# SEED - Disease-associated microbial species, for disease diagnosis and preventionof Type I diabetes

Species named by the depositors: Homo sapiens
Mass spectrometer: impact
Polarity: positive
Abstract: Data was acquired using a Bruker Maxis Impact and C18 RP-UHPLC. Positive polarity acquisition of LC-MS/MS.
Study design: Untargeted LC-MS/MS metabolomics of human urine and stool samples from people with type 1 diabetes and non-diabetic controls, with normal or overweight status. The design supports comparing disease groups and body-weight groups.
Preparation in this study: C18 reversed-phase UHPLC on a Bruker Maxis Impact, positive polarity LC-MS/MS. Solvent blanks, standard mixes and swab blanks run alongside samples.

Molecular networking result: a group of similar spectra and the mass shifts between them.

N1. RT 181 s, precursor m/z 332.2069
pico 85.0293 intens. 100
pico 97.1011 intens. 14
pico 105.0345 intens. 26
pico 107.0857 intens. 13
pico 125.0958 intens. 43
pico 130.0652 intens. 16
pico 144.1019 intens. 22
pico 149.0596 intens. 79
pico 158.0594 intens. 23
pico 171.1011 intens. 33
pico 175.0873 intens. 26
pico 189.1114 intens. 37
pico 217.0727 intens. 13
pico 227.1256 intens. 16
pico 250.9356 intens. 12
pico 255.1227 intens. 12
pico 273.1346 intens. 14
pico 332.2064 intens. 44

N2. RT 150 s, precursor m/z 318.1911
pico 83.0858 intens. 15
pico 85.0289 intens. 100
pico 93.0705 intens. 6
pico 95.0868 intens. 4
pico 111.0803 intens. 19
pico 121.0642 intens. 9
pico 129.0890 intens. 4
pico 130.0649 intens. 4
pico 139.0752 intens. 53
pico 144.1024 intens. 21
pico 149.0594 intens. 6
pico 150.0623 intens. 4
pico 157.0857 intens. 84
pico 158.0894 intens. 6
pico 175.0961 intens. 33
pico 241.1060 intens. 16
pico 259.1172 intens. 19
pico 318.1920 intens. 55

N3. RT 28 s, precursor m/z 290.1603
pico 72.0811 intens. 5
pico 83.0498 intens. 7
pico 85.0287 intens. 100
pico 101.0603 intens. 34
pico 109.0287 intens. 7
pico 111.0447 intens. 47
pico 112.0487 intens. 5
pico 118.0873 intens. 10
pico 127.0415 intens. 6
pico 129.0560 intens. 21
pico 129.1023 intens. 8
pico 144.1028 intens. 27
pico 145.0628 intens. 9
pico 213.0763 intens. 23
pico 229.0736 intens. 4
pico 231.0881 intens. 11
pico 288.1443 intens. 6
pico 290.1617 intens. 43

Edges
N1 vs N2: delta m/z 14.0158, +CH2
N2 vs N3: delta m/z 28.0308, +C2H4

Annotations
N2: Assigned ions: 175.0961 C8H15O4+, 157.0857 C8H13O3+, 144.1024 C7H14NO2+, 139.0752 C8H11O2+, 111.0803 C7H11O+, 85.0289 C4H5O2+. CAR 8:1;O2, C15H27NO6, [M+H]+; acylcarnitine by its class-specific fragments.
N1: [M+H]+ of CAR 9:1;O2, C16H29NO6 (rule-based lipid annotation).
N3: Level 3: CAR 6:1;O2 | C13H23NO6 | [M+H]+.
